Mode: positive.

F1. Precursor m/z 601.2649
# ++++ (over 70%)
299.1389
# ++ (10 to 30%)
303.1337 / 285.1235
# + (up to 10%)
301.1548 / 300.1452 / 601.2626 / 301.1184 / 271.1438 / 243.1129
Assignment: Composition C33H37N4O7+; not identified further.
Annotated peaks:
- 601.2626 = C33H37N4O7+ precursor
- 303.1337 = C16H19N2O4+
- 301.1548 = C17H21N2O3+
- 299.1389 = C17H19N2O3+
- 285.1235 = C16H17N2O3+

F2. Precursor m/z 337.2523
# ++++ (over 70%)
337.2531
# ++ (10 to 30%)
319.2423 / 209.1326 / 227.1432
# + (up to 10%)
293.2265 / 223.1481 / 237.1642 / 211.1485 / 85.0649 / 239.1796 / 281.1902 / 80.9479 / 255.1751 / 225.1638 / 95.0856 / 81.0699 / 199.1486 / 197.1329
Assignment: Tentative composition C24H33O+. Possibly formed in the source.
Annotated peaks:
- 337.2531 = C24H33O+ precursor
- 319.2423 = C24H31+ (loss of H2O)
- 293.2265 = C22H29+ (loss of C2H4O)
- 281.1902 = C20H25O+ (loss of C4H8)
- 255.1751 = C18H23O+ (loss of C6H10)
- 239.1796 = C18H23+ (loss of C6H10O)
- 237.1642 = C18H21+
- 227.1432 = C16H19O+
- 225.1638 = C17H21+
- 223.1481 = C17H19+
- 211.1485 = C16H19+
- 209.1326 = C16H17+
- 199.1486 = C15H19+
- 197.1329 = C15H17+
- 95.0856 = C7H11+
- 85.0649 = C5H9O+
- 81.0699 = C6H9+

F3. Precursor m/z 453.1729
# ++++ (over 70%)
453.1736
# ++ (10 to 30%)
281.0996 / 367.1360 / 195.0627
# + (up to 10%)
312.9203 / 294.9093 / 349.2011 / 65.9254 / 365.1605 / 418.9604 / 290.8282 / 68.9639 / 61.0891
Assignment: C20H30NaO10+; most likely C20H30O10 as [M+Na]+. No structure assigned.
Annotated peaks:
- 453.1736 = C20H30NaO10+ precursor
- 367.1360 = C16H24NaO8+ (loss of C4H6O2)
- 365.1605 = C19H25O7+ (loss of CH5NaO3)
- 281.0996 = C12H18NaO6+
- 195.0627 = C8H12NaO4+
Chance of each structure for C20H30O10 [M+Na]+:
- CC1CC(=O)OC(C)CC(=O)OC(C)CC(=O)OC(C)CC(=O)OC(C)CC(=O)O1 0.51
- CCC1OC(=O)C(CC)OC(=O)C(CC)OC(=O)C(CC)OC(=O)C(CC)OC1=O 0.04
- other 0.45

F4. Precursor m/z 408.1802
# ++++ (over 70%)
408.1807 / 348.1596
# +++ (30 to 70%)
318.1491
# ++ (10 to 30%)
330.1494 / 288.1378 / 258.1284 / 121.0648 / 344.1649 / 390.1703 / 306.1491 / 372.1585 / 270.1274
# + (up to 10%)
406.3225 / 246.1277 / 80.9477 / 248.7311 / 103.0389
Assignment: Tentative composition C24H26NO5+.
Annotated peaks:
- 408.1807 = C24H26NO5+ precursor
- 390.1703 = C24H24NO4+ (loss of H2O)
- 372.1585 = C24H22NO3+ (loss of 2 H2O)
- 348.1596 = C22H22NO3+ (loss of C2H4O2)
- 344.1649 = C23H22NO2+ (loss of CH2O2 + H2O)
- 330.1494 = C22H20NO2+ (loss of C2H6O3)
- 318.1491 = C21H20NO2+ (loss of C3H6O3)
- 306.1491 = C20H20NO2+
- 288.1378 = C20H18NO+
- 270.1274 = C20H16N+
- 258.1284 = C19H16N+
- 246.1277 = C18H16N+
- 121.0648 = C8H9O+
- 103.0389 = C4H7O3+

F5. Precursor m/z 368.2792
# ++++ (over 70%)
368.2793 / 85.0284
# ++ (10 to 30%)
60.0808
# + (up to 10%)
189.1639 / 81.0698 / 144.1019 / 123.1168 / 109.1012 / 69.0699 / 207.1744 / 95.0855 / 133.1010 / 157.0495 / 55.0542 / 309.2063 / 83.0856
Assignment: Fragments are those of a acylcarnitine. Mass fits CAR 14:2, C21H37NO4, as [M+H]+.
Annotated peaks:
- 368.2793 = C21H38NO4+ precursor
- 189.1639 = C14H21+
- 144.1019 = C7H14NO2+
- 123.1168 = C9H15+
- 85.0284 = C4H5O2+
- 81.0698 = C6H9+
- 60.0808 = C3H10N+

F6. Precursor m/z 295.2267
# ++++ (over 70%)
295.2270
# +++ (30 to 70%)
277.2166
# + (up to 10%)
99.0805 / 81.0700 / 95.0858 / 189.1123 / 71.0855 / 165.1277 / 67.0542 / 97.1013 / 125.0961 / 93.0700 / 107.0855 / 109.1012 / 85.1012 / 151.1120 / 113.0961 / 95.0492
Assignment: C18H31O3+; most likely C18H30O3 as [M+H]+. No structure assigned.
Annotated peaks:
- 295.2270 = C18H31O3+ precursor
- 277.2166 = C18H29O2+ (loss of H2O)
- 165.1277 = C11H17O+
- 151.1120 = C10H15O+
- 125.0961 = C8H13O+
- 113.0961 = C7H13O+
- 109.1012 = C8H13+
- 107.0855 = C8H11+
- 99.0805 = C6H11O+
- 97.1013 = C7H13+
- 95.0858 = C7H11+
- 95.0492 = C6H7O+
- 93.0700 = C7H9+
- 85.1012 = C6H13+
- 81.0700 = C6H9+
- 71.0855 = C5H11+
- 67.0542 = C5H7+

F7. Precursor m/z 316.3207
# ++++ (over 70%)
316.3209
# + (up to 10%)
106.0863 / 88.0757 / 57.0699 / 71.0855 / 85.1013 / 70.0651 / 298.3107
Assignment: Composition C19H42NO2+; not identified further.
Annotated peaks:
- 316.3209 = C19H42NO2+ precursor
- 298.3107 = C19H40NO+ (loss of H2O)
- 85.1013 = C6H13+
- 71.0855 = C5H11+
- 57.0699 = C4H9+

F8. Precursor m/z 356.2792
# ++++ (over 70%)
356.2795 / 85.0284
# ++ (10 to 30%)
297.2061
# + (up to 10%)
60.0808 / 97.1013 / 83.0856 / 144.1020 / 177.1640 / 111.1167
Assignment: Fragments are those of a acylcarnitine. Mass fits CAR 13:1, C20H37NO4, as [M+H]+.
Annotated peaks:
- 356.2795 = C20H38NO4+ precursor
- 297.2061 = C17H29O4+ (loss of C3H9N)
- 97.1013 = C7H13+
- 85.0284 = C4H5O2+
- 60.0808 = C3H10N+

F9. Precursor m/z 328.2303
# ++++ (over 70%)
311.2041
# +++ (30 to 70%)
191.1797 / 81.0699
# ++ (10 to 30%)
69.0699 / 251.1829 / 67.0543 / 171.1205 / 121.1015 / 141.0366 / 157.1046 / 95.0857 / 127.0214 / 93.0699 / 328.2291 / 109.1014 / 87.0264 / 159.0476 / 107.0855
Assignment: Tentative composition C18H34NO2S+.
Annotated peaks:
- 328.2291 = C18H34NO2S+ precursor
- 311.2041 = C18H31O2S+ (loss of NH3)
- 251.1829 = C16H27S+ (loss of C2H7NO2)
- 191.1797 = C14H23+
- 171.1205 = C10H19S+
- 159.0476 = C7H11O2S+
- 157.1046 = C9H17S+
- 141.0366 = C7H9OS+
- 127.0214 = C6H7OS+
- 121.1015 = C9H13+
- 109.1014 = C8H13+
- 107.0855 = C8H11+
- 95.0857 = C7H11+
- 93.0699 = C7H9+
- 87.0264 = C4H7S+
- 81.0699 = C6H9+
- 69.0699 = C5H9+
- 67.0543 = C5H7+

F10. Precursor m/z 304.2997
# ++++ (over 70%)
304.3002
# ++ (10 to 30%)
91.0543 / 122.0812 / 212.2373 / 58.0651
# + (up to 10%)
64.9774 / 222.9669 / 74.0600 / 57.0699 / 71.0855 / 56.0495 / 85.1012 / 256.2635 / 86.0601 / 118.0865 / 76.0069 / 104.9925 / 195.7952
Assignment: Composition C21H38N+; not identified further. Class: Benzene and substituted derivatives.
Annotated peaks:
- 304.3002 = C21H38N+ precursor
- 212.2373 = C14H30N+ (loss of C7H8)
- 91.0543 = C7H7+
- 85.1012 = C6H13+
- 71.0855 = C5H11+
- 58.0651 = C3H8N+
- 57.0699 = C4H9+
- 56.0495 = C3H6N+

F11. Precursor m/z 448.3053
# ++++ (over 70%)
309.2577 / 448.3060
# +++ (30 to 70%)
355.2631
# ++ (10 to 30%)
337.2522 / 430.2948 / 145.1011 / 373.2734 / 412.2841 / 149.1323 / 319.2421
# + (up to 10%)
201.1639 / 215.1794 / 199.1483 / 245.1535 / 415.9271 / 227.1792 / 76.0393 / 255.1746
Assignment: Composition C26H42NO5+; not identified further. Class: Steroids and steroid derivatives.
Annotated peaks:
- 448.3060 = C26H42NO5+ precursor
- 430.2948 = C26H40NO4+ (loss of H2O)
- 412.2841 = C26H38NO3+ (loss of 2 H2O)
- 373.2734 = C24H37O3+ (loss of C2H5NO2)
- 355.2631 = C24H35O2+ (loss of C2H7NO3)
- 337.2522 = C24H33O+
- 319.2421 = C24H31+
- 309.2577 = C23H33+
- 255.1746 = C18H23O+
- 245.1535 = C16H21O2+
- 227.1792 = C17H23+
- 215.1794 = C16H23+
- 201.1639 = C15H21+
- 199.1483 = C15H19+
- 149.1323 = C11H17+
- 145.1011 = C11H13+
- 76.0393 = C2H6NO2+

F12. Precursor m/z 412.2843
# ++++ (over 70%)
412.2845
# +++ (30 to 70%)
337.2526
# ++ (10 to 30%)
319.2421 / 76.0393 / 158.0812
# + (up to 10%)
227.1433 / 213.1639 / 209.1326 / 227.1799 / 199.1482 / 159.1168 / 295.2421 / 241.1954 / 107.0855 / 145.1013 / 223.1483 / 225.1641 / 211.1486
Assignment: Composition C26H38NO3+; not identified further. Class: Steroids and steroid derivatives. Possibly formed in the source.
Annotated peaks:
- 412.2845 = C26H38NO3+ precursor
- 337.2526 = C24H33O+ (loss of C2H5NO2)
- 319.2421 = C24H31+ (loss of C2H7NO3)
- 295.2421 = C22H31+
- 241.1954 = C18H25+
- 227.1799 = C17H23+
- 227.1433 = C16H19O+
- 225.1641 = C17H21+
- 223.1483 = C17H19+
- 213.1639 = C16H21+
- 211.1486 = C16H19+
- 209.1326 = C16H17+
- 199.1482 = C15H19+
- 159.1168 = C12H15+
- 158.0812 = C7H12NO3+
- 145.1013 = C11H13+
- 107.0855 = C8H11+
- 76.0393 = C2H6NO2+

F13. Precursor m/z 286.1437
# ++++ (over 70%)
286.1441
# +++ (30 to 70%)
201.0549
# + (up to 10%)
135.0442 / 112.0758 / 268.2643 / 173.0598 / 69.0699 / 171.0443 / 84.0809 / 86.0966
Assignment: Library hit: Piperine; C17H19NO3; [M+H]+; O=C(C=CC=Cc1ccc2c(c1)OCO2)N1CCCCC1.
Annotated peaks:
- 286.1441 = C17H20NO3+ precursor
- 201.0549 = C12H9O3+ (*C(=O)C=CC=Cc1ccc2c(c1)OCO2)
- 173.0598 = C11H9O2+ (*C=CC=Cc1ccc2c(c1)OCO2)
- 171.0443 = C11H7O2+
- 135.0442 = C8H7O2+
- 112.0758 = C6H10NO+ (*C(=O)N1CCCCC1)
- 86.0966 = C5H12N+ (*N1CCCCC1)
- 84.0809 = C5H10N+ tetrahydropyridinium (piperidine type)
- 69.0699 = C5H9+

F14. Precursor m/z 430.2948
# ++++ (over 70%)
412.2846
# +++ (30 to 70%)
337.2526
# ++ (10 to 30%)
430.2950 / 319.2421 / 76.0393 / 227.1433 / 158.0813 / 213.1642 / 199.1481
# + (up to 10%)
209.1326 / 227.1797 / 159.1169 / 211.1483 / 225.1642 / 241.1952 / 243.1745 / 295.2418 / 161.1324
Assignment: Composition C26H40NO4+; not identified further. Class: Steroids and steroid derivatives. Co-elutes with F11, which gives this ion as a fragment: possibly formed in the source.
Annotated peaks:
- 430.2950 = C26H40NO4+ precursor
- 412.2846 = C26H38NO3+ (loss of H2O)
- 337.2526 = C24H33O+ (loss of C2H7NO3)
- 319.2421 = C24H31+
- 295.2418 = C22H31+
- 243.1745 = C17H23O+
- 241.1952 = C18H25+
- 227.1797 = C17H23+
- 227.1433 = C16H19O+
- 225.1642 = C17H21+
- 213.1642 = C16H21+
- 211.1483 = C16H19+
- 209.1326 = C16H17+
- 199.1481 = C15H19+
- 161.1324 = C12H17+
- 159.1169 = C12H15+
- 158.0813 = C7H12NO3+
- 76.0393 = C2H6NO2+

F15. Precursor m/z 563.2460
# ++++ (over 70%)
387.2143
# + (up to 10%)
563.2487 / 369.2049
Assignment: C27H40NaO11+; most likely C27H40O11 as [M+Na]+. No structure assigned.
Annotated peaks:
- 563.2487 = C27H40NaO11+ precursor
- 387.2143 = C21H32NaO5+
- 369.2049 = C21H30NaO4+
Chance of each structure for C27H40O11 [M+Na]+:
- CC12CCC(OC3OC(C(=O)O)C(O)C(O)C3O)CC1CCC1C2C(=O)CC2(C)C1CCC2(O)C(=O)CO 0.14
- other 0.86

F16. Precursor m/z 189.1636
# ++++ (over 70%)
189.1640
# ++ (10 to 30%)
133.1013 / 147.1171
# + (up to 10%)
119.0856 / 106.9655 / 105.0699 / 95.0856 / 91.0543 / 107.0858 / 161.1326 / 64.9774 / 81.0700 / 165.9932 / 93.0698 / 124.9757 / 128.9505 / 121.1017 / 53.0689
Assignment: Composition C14H21+; not identified further.
Annotated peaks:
- 189.1640 = C14H21+ precursor
- 161.1326 = C12H17+ (loss of C2H4)
- 147.1171 = C11H15+ (loss of C3H6)
- 133.1013 = C10H13+ (loss of C4H8)
- 121.1017 = C9H13+ (loss of C5H8)
- 119.0856 = C9H11+ (loss of C5H10)
- 107.0858 = C8H11+ (loss of C6H10)
- 105.0699 = C8H9+ (loss of C6H12)
- 95.0856 = C7H11+ (loss of C7H10)
- 93.0698 = C7H9+ (loss of C7H12)
- 91.0543 = C7H7+ (loss of C7H14)
- 81.0700 = C6H9+

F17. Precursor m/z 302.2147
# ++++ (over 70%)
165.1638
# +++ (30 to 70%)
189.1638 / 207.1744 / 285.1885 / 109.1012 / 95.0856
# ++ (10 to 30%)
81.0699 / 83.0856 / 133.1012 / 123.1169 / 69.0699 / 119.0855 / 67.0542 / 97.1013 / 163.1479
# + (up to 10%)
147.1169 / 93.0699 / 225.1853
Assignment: Composition C16H32NO2S+; not identified further.
Annotated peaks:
- 285.1885 = C16H29O2S+ (loss of NH3)
- 225.1853 = C14H25O2+ (loss of C2H7NS)
- 207.1744 = C14H23O+ (loss of C2H9NOS)
- 189.1638 = C14H21+
- 165.1638 = C12H21+
- 163.1479 = C12H19+
- 147.1169 = C11H15+
- 133.1012 = C10H13+
- 123.1169 = C9H15+
- 119.0855 = C9H11+
- 109.1012 = C8H13+
- 97.1013 = C7H13+
- 95.0856 = C7H11+
- 93.0699 = C7H9+
- 83.0856 = C6H11+
- 81.0699 = C6H9+
- 69.0699 = C5H9+
- 67.0542 = C5H7+

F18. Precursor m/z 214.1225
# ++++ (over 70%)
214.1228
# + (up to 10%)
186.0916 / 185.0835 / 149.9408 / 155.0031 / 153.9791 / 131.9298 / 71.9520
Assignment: Composition C14H16NO+; not identified further.
Annotated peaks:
- 214.1228 = C14H16NO+ precursor
- 186.0916 = C12H12NO+ (loss of C2H4)
- 185.0835 = C12H11NO+•

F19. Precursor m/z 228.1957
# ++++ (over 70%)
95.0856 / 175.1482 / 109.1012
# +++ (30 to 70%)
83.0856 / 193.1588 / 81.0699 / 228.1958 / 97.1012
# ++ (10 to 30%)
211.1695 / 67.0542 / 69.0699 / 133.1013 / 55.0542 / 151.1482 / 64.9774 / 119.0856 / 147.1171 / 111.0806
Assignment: Composition C13H26NO2+; not identified further. Class: Fatty Acyls.
Annotated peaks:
- 228.1958 = C13H26NO2+ precursor
- 211.1695 = C13H23O2+ (loss of NH3)
- 193.1588 = C13H21O+ (loss of H2O + NH3)
- 175.1482 = C13H19+ (loss of 2 H2O + NH3)
- 151.1482 = C11H19+ (loss of C2H7NO2)
- 147.1171 = C11H15+ (loss of C2H11NO2)
- 133.1013 = C10H13+ (loss of C3H13NO2)
- 119.0856 = C9H11+
- 111.0806 = C7H11O+
- 109.1012 = C8H13+
- 97.1012 = C7H13+
- 95.0856 = C7H11+
- 83.0856 = C6H11+
- 81.0699 = C6H9+
- 69.0699 = C5H9+
- 67.0542 = C5H7+
- 55.0542 = C4H7+

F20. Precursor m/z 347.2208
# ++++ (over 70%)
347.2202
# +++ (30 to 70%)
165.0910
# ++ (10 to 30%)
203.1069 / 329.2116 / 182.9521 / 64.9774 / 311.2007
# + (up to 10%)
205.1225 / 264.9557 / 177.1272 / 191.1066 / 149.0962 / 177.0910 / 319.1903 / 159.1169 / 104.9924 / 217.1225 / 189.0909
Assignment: C21H31O4+; most likely C21H30O4 as [M+H]+. No structure assigned.
Annotated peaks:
- 347.2202 = C21H31O4+ precursor
- 329.2116 = C21H29O3+ (loss of H2O)
- 319.1903 = C19H27O4+ (loss of C2H4)
- 311.2007 = C21H27O2+ (loss of 2 H2O)
- 217.1225 = C14H17O2+
- 205.1225 = C13H17O2+
- 203.1069 = C13H15O2+
- 191.1066 = C12H15O2+
- 189.0909 = C12H13O2+
- 177.1272 = C12H17O+
- 177.0910 = C11H13O2+
- 165.0910 = C10H13O2+
- 159.1169 = C12H15+
- 149.0962 = C10H13O+
Chance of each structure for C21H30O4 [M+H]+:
- Cc1c(C)c2c(c(C)c1O)C=CC(C)(CCCC(C)CCC(=O)O)O2 (in silico) 0.13
- other 0.87

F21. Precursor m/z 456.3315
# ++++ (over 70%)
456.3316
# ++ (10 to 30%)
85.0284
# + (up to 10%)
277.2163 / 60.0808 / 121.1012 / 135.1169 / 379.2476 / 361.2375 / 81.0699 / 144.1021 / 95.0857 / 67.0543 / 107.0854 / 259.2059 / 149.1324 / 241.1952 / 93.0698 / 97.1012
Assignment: CAR 18:2;O2, C25H45NO6, [M+H]+; acylcarnitine by its class-specific fragments. The places of the oxygens and of any double bond are not determined.
Annotated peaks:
- 456.3316 = C25H46NO6+ precursor
- 379.2476 = C22H35O5+ (loss of C3H11NO)
- 361.2375 = C22H33O4+ (loss of C3H13NO2)
- 277.2163 = C18H29O2+
- 241.1952 = C18H25+
- 149.1324 = C11H17+
- 144.1021 = C7H14NO2+
- 135.1169 = C10H15+
- 121.1012 = C9H13+
- 107.0854 = C8H11+
- 97.1012 = C7H13+
- 95.0857 = C7H11+
- 93.0698 = C7H9+
- 85.0284 = C4H5O2+
- 81.0699 = C6H9+
- 67.0543 = C5H7+
- 60.0808 = C3H10N+

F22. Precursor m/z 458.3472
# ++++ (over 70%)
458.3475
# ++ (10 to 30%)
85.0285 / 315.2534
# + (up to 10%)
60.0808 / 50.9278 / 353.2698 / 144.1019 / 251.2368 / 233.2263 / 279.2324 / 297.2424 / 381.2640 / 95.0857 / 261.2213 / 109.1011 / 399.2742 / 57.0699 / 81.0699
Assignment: Fragments are those of a acylcarnitine. Mass fits CAR 18:1;O2, C25H47NO6, as [M+H]+.
Annotated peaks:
- 458.3475 = C25H48NO6+ precursor
- 399.2742 = C22H39O6+ (loss of C3H9N)
- 381.2640 = C22H37O5+ (loss of C3H11NO)
- 353.2698 = C21H37O4+
- 315.2534 = C18H35O4+
- 297.2424 = C18H33O3+
- 279.2324 = C18H31O2+
- 251.2368 = C17H31O+
- 233.2263 = C17H29+
- 144.1019 = C7H14NO2+
- 109.1011 = C8H13+
- 95.0857 = C7H11+
- 85.0285 = C4H5O2+
- 60.0808 = C3H10N+
- 57.0699 = C4H9+

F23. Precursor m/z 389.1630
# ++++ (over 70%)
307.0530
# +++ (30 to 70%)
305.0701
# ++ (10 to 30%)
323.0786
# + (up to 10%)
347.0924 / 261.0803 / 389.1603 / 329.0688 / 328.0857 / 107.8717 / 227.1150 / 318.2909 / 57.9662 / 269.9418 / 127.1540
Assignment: Unassigned.

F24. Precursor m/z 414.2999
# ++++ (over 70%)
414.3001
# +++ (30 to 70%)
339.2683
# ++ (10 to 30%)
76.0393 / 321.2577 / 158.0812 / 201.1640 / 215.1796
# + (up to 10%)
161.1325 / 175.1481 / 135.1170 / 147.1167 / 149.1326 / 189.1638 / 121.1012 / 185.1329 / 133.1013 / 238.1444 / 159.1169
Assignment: Composition C26H40NO3+; not identified further.
Annotated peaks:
- 414.3001 = C26H40NO3+ precursor
- 339.2683 = C24H35O+ (loss of C2H5NO2)
- 321.2577 = C24H33+ (loss of C2H7NO3)
- 238.1444 = C13H20NO3+
- 215.1796 = C16H23+
- 201.1640 = C15H21+
- 189.1638 = C14H21+
- 185.1329 = C14H17+
- 175.1481 = C13H19+
- 161.1325 = C12H17+
- 159.1169 = C12H15+
- 158.0812 = C7H12NO3+
- 149.1326 = C11H17+
- 147.1167 = C11H15+
- 135.1170 = C10H15+
- 133.1013 = C10H13+
- 121.1012 = C9H13+
- 76.0393 = C2H6NO2+

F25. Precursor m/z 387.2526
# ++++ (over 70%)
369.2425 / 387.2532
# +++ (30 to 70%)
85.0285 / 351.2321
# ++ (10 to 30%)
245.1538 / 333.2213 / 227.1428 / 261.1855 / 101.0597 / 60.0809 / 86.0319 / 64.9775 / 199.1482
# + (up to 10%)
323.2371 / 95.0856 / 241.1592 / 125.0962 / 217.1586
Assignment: Composition C24H35O4+; not identified further.
Annotated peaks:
- 387.2532 = C24H35O4+ precursor
- 369.2425 = C24H33O3+ (loss of H2O)
- 351.2321 = C24H31O2+ (loss of 2 H2O)
- 333.2213 = C24H29O+ (loss of 3 H2O)
- 323.2371 = C23H31O+ (loss of CH2O2 + H2O)
- 261.1855 = C17H25O2+
- 245.1538 = C16H21O2+
- 241.1592 = C17H21O+
- 227.1428 = C16H19O+
- 217.1586 = C15H21O+
- 199.1482 = C15H19+
- 125.0962 = C8H13O+
- 101.0597 = C5H9O2+
- 95.0856 = C7H11+
- 85.0285 = C4H5O2+

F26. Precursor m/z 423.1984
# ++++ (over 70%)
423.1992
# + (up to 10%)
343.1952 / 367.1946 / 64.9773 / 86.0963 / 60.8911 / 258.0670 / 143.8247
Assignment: Unassigned.

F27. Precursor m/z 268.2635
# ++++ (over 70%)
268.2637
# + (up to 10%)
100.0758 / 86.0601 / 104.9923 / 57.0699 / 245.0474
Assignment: Composition C17H34NO+; not identified further.
Annotated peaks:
- 268.2637 = C17H34NO+ precursor
- 100.0758 = C5H10NO+
- 86.0601 = C4H8NO+
- 57.0699 = C4H9+

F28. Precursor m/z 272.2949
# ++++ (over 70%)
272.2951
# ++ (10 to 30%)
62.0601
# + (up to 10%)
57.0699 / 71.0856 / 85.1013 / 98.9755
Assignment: C17H38NO+; most likely C17H37NO as [M+H]+. No structure assigned.
Annotated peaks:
- 272.2951 = C17H38NO+ precursor
- 85.1013 = C6H13+
- 71.0856 = C5H11+
- 62.0601 = C2H8NO+
- 57.0699 = C4H9+
Chance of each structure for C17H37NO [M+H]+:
- CCCCCCCCCCCCCC(C)NCCO (in silico) 0.12
- 2-pentadecoxyethanamine, CCCCCCCCCCCCCCCOCCN 0.10
- other 0.78

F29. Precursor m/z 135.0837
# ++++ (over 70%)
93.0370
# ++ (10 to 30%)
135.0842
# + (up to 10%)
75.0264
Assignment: C6H15OS+; most likely C6H14OS as [M+H]+. No structure assigned.
Annotated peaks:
- 135.0842 = C6H15OS+ precursor
- 93.0370 = C3H9OS+ (loss of C3H6)
- 75.0264 = C3H7S+ (loss of C3H8O)
